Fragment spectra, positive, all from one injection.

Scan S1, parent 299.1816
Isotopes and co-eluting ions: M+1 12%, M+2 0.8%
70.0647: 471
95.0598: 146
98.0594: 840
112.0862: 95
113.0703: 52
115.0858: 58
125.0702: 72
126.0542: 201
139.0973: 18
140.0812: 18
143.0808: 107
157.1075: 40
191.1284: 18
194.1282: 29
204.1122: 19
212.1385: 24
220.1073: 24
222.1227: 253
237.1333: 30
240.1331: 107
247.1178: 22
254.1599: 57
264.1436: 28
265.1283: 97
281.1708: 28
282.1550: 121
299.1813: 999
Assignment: Ion C12H23N6O3+, likely [M+H]+ of C12H22N6O3; structure open. Confidence 0.93. It comes off at 8.9 min. Energy setting: 35.
Possible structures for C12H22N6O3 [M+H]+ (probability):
  NC(=O)C(CCCN=C(N)N)NC(=O)CN1CCCC1=O (in silico): 9%
  NC(=O)C(CCCN=C(N)N)NC(=O)C1CCCN1C=O (in silico): 5%
  not listed: 86%
Peak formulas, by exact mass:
  70.0647 = C4H8N+
  95.0598 = C5H7N2+
  98.0594 = C5H8NO+
  112.0862 = C5H10N3+
  113.0703 = C5H9N2O+
  115.0858 = C5H11N2O+
  125.0702 = C6H9N2O+
  126.0542 = C6H8NO2+
  143.0808 = C6H11N2O2+
  157.1075 = C6H13N4O+
  222.1227 = C11H16N3O2+
  240.1331 = C11H18N3O3+
  254.1599 = C11H20N5O2+
  282.1550 = C12H20N5O3+
  299.1813 = C12H23N6O3+ (precursor)

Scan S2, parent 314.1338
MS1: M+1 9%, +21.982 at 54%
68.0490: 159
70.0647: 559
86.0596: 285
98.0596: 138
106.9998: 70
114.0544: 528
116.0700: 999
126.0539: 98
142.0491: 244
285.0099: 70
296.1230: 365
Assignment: Ion C13H20N3O6+, likely [M+H]+ of C13H19N3O6; structure open. Class: Carboxylic acids and derivatives. Confidence 0.97. It comes off at 9.0 min. Energy setting: 35.
Peak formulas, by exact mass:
  68.0490 = C4H6N+
  70.0647 = C4H8N+
  86.0596 = C4H8NO+
  98.0596 = C5H8NO+
  114.0544 = C5H8NO2+
  116.0700 = C5H10NO2+
  126.0539 = C6H8NO2+
  142.0491 = C6H8NO3+
  296.1230 = C13H18N3O5+

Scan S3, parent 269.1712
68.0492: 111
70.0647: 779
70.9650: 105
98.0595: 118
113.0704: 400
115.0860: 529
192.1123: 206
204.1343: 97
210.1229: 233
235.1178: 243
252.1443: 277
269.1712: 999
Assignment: Ion formula C11H21N6O2+; adduct and structure open. Another ion of the same compound would help confirm this. Confidence 0.91. It comes off at 9.1 min. Energy setting: 35.
Peak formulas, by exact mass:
  68.0492 = C4H6N+
  70.0647 = C4H8N+
  98.0595 = C5H8NO+
  113.0704 = C5H9N2O+
  115.0860 = C5H11N2O+
  192.1123 = C10H14N3O+
  210.1229 = C10H16N3O2+
  252.1443 = C11H18N5O2+
  269.1712 = C11H21N6O2+ (precursor)

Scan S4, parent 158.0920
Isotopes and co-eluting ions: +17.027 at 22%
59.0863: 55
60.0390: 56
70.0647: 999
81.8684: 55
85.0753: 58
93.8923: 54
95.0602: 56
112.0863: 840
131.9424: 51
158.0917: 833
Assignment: Ion C6H12N3O2+, likely [M+H]+ of C6H11N3O2; structure open. Class: Carboxylic acids and derivatives. Confidence 0.96. It comes off at 9.1 min. Energy setting: 35.
Possible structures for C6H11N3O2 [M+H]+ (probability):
  2-amino-5-(cyanoamino)pentanoic acid, N#CNCCCC(N)C(=O)O: 30%
  NC1=NCCCC(C(=O)O)N1: 23%
  2-amino-2-(propyliminomethylimino)acetic acid, CCCN=CN=C(N)C(=O)O: 4%
  not listed: 43%
Peak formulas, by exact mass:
  70.0647 = C4H8N+
  85.0753 = C4H9N2+
  95.0602 = C5H7N2+
  112.0863 = C5H10N3+
  158.0917 = C6H12N3O2+ (precursor)

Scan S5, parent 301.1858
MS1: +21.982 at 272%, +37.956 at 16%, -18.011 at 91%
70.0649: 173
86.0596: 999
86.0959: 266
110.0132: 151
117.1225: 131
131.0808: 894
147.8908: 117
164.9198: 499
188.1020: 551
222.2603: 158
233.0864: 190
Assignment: Ion C13H25N4O4+, likely [M+H]+ of C13H24N4O4; structure open. Class: Carboxylic acids and derivatives. Confidence 0.98. It comes off at 9.1 min. Energy setting: 35.
Possible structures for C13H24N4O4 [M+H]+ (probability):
  CC(C)CC(N)C(=O)NCC(=O)N1CC(O)CC1C(N)=O (in silico): 14%
  CCC(C)C(N)C(=O)NCC(=O)N1CC(O)CC1C(N)=O (in silico): 8%
  not listed: 78%
Peak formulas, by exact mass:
  70.0649 = C4H8N+
  86.0596 = C4H8NO+
  86.0959 = C5H12N+
  131.0808 = C5H11N2O2+
  188.1020 = C7H14N3O3+

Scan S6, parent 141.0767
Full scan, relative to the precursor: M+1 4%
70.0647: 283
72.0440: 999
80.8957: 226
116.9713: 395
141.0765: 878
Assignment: Ion formula C5H9N4O+; adduct and structure open. Confidence 0.93. It comes off at 9.1 min. Energy setting: 35.
Peak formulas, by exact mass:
  70.0647 = C4H8N+
  72.0440 = C3H6NO+
  141.0765 = C5H9N4O+ (precursor)

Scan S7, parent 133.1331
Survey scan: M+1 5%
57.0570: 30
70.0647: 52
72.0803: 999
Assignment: Ion formula C6H17N2O+; adduct and structure open. Class: Organonitrogen compounds. Confidence 1.00. It comes off at 9.1 min. Energy setting: 35.
Peak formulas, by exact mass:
  70.0647 = C4H8N+
  72.0803 = C4H10N+

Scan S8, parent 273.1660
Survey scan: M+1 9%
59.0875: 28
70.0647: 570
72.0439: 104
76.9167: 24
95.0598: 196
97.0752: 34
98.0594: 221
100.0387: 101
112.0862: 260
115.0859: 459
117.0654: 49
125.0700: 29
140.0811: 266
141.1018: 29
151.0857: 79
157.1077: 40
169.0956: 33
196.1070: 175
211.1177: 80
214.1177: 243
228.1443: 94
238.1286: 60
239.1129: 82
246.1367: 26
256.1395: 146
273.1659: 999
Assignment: Ion C10H21N6O3+, likely [M+H]+ of C10H20N6O3; structure open. Class: Carboxylic acids and derivatives. Confidence 0.99. It comes off at 9.1 min. Energy setting: 35.
Peak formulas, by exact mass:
  70.0647 = C4H8N+
  72.0439 = C3H6NO+
  95.0598 = C5H7N2+
  97.0752 = C5H9N2+
  98.0594 = C5H8NO+
  100.0387 = C4H6NO2+
  112.0862 = C5H10N3+
  115.0859 = C5H11N2O+
  117.0654 = C4H9N2O2+
  125.0700 = C6H9N2O+
  140.0811 = C6H10N3O+
  141.1018 = C7H13N2O+
  151.0857 = C8H11N2O+
  157.1077 = C6H13N4O+
  169.0956 = C8H13N2O2+
  196.1070 = C9H14N3O2+
  211.1177 = C9H15N4O2+
  214.1177 = C9H16N3O3+
  228.1443 = C9H18N5O2+
  238.1286 = C10H16N5O2+
  256.1395 = C10H18N5O3+
  273.1659 = C10H21N6O3+ (precursor)

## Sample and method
Organism: Homo sapiens
Mass spectrometer: Obitrap ID-X Tribrid
Material: tibial bone
Clinical group: deceased body donor
Method: HILIC, positive ESI, metabolomics
Time: 2-10 days (fresh, pre-placement)
Decomposition stage: Fresh
Title: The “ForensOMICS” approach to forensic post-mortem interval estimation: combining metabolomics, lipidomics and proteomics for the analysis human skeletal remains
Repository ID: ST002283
